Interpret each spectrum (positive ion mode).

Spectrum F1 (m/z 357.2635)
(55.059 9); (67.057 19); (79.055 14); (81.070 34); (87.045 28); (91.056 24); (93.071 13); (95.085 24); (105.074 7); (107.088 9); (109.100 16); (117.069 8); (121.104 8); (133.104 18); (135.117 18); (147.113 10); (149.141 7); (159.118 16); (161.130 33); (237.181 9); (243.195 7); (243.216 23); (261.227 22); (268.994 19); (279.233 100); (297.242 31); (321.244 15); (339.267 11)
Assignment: Composition C20H37O5+; not identified further. Another ion of the same compound would help confirm this. (p = 0.94). RT = 1501 s

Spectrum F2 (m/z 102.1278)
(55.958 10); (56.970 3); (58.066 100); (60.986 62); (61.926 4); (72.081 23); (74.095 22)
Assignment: Fragment formulas: 72.081 C4H10N+, 58.066 C3H8N+. C6H16N+; most likely C6H15N as [M+H]+. No structure assigned. Class: Organonitrogen compounds. (p = 0.99). RT = 1514 s.
Ranked candidates: Triethylamine, CCN(CC)CC as [M+H]+, p=23%; diethyl(dimethyl)azanium, CC[N+](C)(C)CC as [M]+, p=4%; something else, p=73%

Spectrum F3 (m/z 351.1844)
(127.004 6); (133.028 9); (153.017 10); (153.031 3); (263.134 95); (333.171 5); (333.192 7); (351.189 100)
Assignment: Not annotated. RT = 1525 s

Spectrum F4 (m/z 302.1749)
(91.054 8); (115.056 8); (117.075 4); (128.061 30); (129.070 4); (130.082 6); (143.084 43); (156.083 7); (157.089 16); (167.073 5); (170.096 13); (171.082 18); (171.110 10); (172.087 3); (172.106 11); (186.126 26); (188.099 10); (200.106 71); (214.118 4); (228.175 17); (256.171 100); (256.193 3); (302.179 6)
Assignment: Peaks explained: 256.171 C17H22NO+, 228.175 C16H22N+, 200.106 C13H14NO+. C18H24NO3+; most likely C18H23NO3 as [M+H]+. No structure assigned. Class: Carboxylic acids and derivatives. (p = 0.93). RT = 1530 s

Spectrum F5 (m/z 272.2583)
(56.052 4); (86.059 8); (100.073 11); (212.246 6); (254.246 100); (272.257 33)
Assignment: Unassigned. RT = 1538 s

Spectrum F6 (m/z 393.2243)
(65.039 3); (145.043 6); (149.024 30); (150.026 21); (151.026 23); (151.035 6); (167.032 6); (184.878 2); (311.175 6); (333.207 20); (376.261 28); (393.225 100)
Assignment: No annotation. RT = 1554 s

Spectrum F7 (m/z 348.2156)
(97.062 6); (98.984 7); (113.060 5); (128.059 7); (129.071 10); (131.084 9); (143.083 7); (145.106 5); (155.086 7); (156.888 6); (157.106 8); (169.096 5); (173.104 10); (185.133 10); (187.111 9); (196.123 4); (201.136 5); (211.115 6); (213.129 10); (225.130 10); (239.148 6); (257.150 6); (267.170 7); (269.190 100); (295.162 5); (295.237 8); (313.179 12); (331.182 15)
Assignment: Assigned ions: 313.179 C20H25O3+, 269.190 C19H25O+, 213.129 C15H17O+, 185.133 C14H17+. Composition C20H30NO4+; not identified further. (p = 0.95). RT = 1584 s

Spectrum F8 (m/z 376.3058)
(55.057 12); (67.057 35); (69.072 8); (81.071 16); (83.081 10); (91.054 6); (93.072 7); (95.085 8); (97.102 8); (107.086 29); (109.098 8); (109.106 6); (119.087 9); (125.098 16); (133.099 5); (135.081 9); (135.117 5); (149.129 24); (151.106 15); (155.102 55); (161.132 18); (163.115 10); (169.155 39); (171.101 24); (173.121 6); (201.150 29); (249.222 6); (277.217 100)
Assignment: Main product ions: 277.217 C18H29O2+, 107.086 C8H11+. Composition C20H42NO5+; not identified further. (p = 0.92). RT = 1598 s

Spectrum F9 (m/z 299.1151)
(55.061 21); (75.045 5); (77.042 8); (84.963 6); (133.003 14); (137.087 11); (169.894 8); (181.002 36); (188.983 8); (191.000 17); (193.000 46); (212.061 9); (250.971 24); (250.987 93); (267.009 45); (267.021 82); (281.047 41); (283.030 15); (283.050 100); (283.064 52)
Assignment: Not annotated. RT = 1612 s

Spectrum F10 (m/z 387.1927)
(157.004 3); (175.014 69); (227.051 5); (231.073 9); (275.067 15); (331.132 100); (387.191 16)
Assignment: Unassigned. RT = 1616 s

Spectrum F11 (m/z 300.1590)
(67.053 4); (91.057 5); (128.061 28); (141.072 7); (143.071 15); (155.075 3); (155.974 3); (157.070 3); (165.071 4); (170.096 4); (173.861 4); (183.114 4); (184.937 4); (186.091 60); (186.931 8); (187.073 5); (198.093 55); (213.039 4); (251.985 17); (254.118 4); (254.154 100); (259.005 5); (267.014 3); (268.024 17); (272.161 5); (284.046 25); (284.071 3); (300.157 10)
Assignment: Fragment formulas: 254.154 C17H20NO+, 198.093 C13H12NO+, 186.091 C12H12NO+, 143.071 C7H11O3+. C18H22NO3+; most likely C18H21NO3 as [M+H]+. No structure assigned. Class: Carboxylic acids and derivatives. (p = 0.90). RT = 1646 s

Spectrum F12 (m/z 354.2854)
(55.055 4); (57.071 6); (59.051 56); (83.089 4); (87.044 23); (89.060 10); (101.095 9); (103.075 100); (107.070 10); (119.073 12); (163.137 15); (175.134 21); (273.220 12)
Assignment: Fragment formulas: 103.075 C5H11O2+, 87.044 C4H7O2+. C17H40NO6+; most likely C17H36O6 as [M+NH4]+. No structure assigned. Class: Organooxygen compounds. (p = 0.94). RT = 1667 s.
Ranked candidates for C17H36O6 [M+NH4]+: CCCCOCCOCCOCOCCOCCOCCCC, p=42%; something else, p=58%

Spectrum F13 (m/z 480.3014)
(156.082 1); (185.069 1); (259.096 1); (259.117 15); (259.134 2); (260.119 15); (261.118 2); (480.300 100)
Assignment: No confident match or formula. RT = 1683 s

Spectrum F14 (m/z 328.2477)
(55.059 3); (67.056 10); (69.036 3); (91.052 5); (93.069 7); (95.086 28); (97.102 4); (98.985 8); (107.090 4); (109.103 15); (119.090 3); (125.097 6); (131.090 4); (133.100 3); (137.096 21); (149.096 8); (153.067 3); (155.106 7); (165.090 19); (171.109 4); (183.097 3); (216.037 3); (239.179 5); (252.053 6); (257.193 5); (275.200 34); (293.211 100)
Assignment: Peaks explained: 293.211 C18H29O3+, 275.200 C18H27O2+, 137.096 C9H13O+, 95.086 C7H11+. C18H34NO4+; most likely C18H30O4 as [M+NH4]+. No structure assigned. (p = 0.93). RT = 1707 s

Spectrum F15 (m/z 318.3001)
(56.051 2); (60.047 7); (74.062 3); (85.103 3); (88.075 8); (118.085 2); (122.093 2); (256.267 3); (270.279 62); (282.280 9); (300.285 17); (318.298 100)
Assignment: Main product ions: 282.280 C18H36NO+, 270.279 C17H36NO+. Composition C18H40NO3+; not identified further. (p = 0.99). RT = 1717 s.
Ranked candidates for C18H39NO3 [M+H]+: N,N-bis(2-hydroxyethyl)tetradecan-1-amine oxide, CCCCCCCCCCCCCC[N+]([O-])(CCO)CCO, p=27%; something else, p=73%

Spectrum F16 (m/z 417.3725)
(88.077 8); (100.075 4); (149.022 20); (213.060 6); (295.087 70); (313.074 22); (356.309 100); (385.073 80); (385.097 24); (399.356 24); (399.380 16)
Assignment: No confident match or formula. RT = 1759 s

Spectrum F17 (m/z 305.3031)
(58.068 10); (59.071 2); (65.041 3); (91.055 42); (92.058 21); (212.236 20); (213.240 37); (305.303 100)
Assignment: Unassigned. RT = 1771 s

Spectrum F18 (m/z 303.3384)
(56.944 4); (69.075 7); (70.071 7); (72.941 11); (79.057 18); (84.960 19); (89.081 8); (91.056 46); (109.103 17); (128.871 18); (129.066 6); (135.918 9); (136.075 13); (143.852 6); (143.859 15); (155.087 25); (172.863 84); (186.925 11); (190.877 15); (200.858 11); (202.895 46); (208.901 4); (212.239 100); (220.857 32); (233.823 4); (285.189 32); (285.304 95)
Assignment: Unassigned. RT = 1772 s

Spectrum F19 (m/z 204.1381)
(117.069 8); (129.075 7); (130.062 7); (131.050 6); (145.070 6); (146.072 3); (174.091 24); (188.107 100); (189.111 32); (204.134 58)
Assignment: Unknown. RT = 1777 s

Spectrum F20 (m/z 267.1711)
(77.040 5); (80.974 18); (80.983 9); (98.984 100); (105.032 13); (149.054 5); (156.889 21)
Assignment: Fragment formulas: 98.984 H4O4P+, 80.974 H2O3P+, 77.040 C6H5+. C12H28O4P+; most likely C12H27O4P as [M+H]+. No structure assigned. Class: Organic phosphoric acids and derivatives. (p = 0.94). RT = 1779 s.
Ranked candidates for C12H27O4P [M+H]+: Tributyl phosphate, CCCCOP(=O)(OCCCC)OCCCC, p=30%; Triisobutyl phosphate, CC(C)COP(=O)(OCC(C)C)OCC(C)C, p=11%; something else, p=59%

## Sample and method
Source given for the study: vinegar
Acquired on: Agilent 5977B,  TripleTOF5600
Sample: material: commercial vinegar
Study: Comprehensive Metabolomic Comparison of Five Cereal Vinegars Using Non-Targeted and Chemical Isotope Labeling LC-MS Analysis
Tags: GC-MS, LC-MS
